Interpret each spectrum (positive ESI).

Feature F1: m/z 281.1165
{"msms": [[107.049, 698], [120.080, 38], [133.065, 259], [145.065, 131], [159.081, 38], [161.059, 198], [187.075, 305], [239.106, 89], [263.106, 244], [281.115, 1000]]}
No confident match or formula. Elutes at 3.3 min.

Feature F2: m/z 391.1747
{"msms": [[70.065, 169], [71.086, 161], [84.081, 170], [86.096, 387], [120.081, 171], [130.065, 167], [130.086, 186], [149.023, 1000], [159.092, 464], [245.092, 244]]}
[M+H]+ of C22H22N4O3. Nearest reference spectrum H-trp-trp-oh, NC(Cc1c[nH]c2ccccc12)C(=O)NC(Cc1c[nH]c2ccccc12)C(=O)O; the fit is partial, so an isomer is as likely. (Carboxylic acids and derivatives). Elutes at 3.3 min.
Fragment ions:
- 70.065: C4H8N+
- 71.086: C5H11+
- 84.081: C5H10N+
- 86.096: C5H12N+
- 120.081: C8H10N+
- 130.065: C9H8N+
- 130.086: C6H12NO2+
- 149.023: C8H5O3+
- 159.092: C10H11N2+
- 245.092: C13H13N2O3+

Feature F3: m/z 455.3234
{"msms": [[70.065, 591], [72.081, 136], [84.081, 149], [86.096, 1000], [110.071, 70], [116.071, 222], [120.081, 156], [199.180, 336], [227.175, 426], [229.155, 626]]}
Ion formula C23H43N4O5+; adduct and structure open. Class: Polypeptides. Elutes at 3.3 min.
Fragment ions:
- 70.065: C4H8N+
- 72.081: C4H10N+
- 84.081: C5H10N+
- 86.096: C5H12N+
- 110.071: C5H8N3+
- 116.071: C5H10NO2+
- 120.081: C8H10N+
- 199.180: C11H23N2O+
- 227.175: C12H23N2O2+
- 229.155: C11H21N2O3+

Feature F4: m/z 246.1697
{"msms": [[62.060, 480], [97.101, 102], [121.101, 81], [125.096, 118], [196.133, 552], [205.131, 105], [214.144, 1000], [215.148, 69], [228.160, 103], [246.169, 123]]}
Ion formula C12H24NO4+; adduct and structure open. Elutes at 3.3 min.
Fragment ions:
- 62.060: C2H8NO+
- 97.101: C7H13+
- 121.101: C9H13+
- 125.096: C8H13O+
- 196.133: C11H18NO2+
- 214.144: C11H20NO3+
- 228.160: C12H22NO3+
- 246.169: precursor

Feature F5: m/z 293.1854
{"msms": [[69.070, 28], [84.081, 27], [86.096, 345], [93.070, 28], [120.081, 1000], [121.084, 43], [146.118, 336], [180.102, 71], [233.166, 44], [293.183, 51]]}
Ion C16H25N2O3+, likely [M+H]+ of C16H24N2O3; structure open. Class: Carboxylic acids and derivatives. Elutes at 3.3 min.
Fragment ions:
- 86.096: C5H12N+
- 120.081: C8H10N+
- 146.118: C7H16NO2+
- 180.102: C10H14NO2+
- 233.166: C14H21N2O+
- 293.183: precursor
Structure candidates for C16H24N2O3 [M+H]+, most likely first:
- COC(=O)C(CC(C)C)NC(=O)C(N)Cc1ccccc1 (0.46)
- COC(=O)C(Cc1ccccc1)NC(=O)C(N)CC(C)C (0.07)
- CCC(C)C(NC(=O)C(N)Cc1ccccc1)C(=O)OC (in silico) (0.03)
- something else (0.44)

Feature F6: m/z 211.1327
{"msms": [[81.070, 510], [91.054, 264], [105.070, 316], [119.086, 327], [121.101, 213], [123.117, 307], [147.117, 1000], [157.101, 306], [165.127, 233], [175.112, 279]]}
Ion formula C12H19O3+; adduct and structure open. May be an in-source fragment. Elutes at 3.4 min.
Fragment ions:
- 81.070: C6H9+
- 91.054: C7H7+
- 105.070: C8H9+
- 119.086: C9H11+
- 121.101: C9H13+
- 123.117: C9H15+
- 147.117: C11H15+
- 157.101: C12H13+
- 165.127: C11H17O+
- 175.112: C12H15O+

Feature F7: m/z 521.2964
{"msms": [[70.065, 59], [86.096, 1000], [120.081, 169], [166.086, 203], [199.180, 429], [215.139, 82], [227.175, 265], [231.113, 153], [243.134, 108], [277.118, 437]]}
Ion C26H41N4O7+, likely [M+H]+ of C26H40N4O7; structure open. Elutes at 3.4 min.
Fragment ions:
- 70.065: C4H8N+
- 86.096: C5H12N+
- 120.081: C8H10N+
- 166.086: C9H12NO2+
- 199.180: C11H23N2O+
- 215.139: C10H19N2O3+
- 227.175: C12H23N2O2+
- 231.113: C13H15N2O2+
- 243.134: C11H19N2O4+
- 277.118: C14H17N2O4+
Structure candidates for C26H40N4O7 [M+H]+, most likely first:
- CCC(C)C(N)C(=O)NC(C(=O)NC(CCC(=O)O)C(=O)NC(Cc1ccccc1)C(=O)O)C(C)CC (in silico) (0.11)
- CCC(C)C(N)C(=O)NC(CC(C)C)C(=O)NC(CCC(=O)O)C(=O)NC(Cc1ccccc1)C(=O)O (in silico) (0.04)
- CCC(C)C(NC(=O)C(N)CC(C)C)C(=O)NC(CCC(=O)O)C(=O)NC(Cc1ccccc1)C(=O)O (in silico) (0.04)
- something else (0.81)

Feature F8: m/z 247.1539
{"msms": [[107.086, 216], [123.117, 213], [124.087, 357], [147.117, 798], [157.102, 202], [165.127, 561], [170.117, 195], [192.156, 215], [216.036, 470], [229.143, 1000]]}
Formula C12H22O5 ([M+H]+), rings plus double bonds: 2. No structure assigned. Elutes at 3.4 min.
Fragment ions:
- 107.086: C8H11+
- 123.117: C9H15+
- 147.117: C11H15+
- 157.102: C12H13+
- 165.127: C11H17O+
- 229.143: C12H21O4+

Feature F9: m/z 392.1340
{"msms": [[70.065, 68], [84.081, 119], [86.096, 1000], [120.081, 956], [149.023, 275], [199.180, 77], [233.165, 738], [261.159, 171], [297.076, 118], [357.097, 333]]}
Ion formula C19H22NO8+; adduct and structure open. Elutes at 3.4 min.
Fragment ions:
- 149.023: C8H5O3+
- 297.076: C17H13O5+
- 357.097: C19H17O7+

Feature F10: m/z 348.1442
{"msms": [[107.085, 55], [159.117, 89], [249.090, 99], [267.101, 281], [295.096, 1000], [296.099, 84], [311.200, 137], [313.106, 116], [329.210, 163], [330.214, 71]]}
Ion C18H22NO6+, likely [M+NH4]+ of C18H18O6; structure open. Elutes at 3.4 min.
Fragment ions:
- 107.085: C8H11+
- 159.117: C12H15+
- 249.090: C17H13O2+
- 267.101: C17H15O3+
- 295.096: C18H15O4+
- 313.106: C18H17O5+

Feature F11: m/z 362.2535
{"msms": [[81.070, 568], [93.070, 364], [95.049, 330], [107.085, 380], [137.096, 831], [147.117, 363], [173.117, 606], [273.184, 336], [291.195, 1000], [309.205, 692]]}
Ion formula C18H36NO6+; adduct and structure open. Elutes at 3.5 min.
Fragment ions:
- 81.070: C6H9+
- 93.070: C7H9+
- 95.049: C6H7O+
- 107.085: C8H11+
- 137.096: C9H13O+
- 147.117: C11H15+
- 173.117: C9H17O3+
- 273.184: C18H25O2+
- 291.195: C18H27O3+
- 309.205: C18H29O4+

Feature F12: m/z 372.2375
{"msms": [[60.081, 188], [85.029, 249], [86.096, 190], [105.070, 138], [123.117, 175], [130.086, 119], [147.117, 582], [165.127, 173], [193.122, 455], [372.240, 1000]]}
CAR 12:2;O2, C19H33NO6, [M+H]+; acylcarnitine by its class-specific fragments. Only the carbons, unsaturation and extra oxygens of the chain are known. Elutes at 3.5 min.
Fragment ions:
- 60.081: C3H10N+
- 85.029: C4H5O2+
- 86.096: C5H12N+
- 105.070: C8H9+
- 123.117: C9H15+
- 130.086: C6H12NO2+
- 147.117: C11H15+
- 165.127: C11H17O+
- 193.122: C12H17O2+
- 372.240: precursor

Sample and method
Source: Mus musculus
Instrument: Q Exactive
Preparation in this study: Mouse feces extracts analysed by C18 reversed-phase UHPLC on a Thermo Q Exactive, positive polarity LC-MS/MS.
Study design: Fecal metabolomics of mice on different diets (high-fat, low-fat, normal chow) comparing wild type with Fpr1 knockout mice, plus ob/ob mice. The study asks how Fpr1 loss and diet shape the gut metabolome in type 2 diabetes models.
Material: feces
Genotype: wild type
Medium: normal chow diet
Project: SEED - Fpr1
Keywords: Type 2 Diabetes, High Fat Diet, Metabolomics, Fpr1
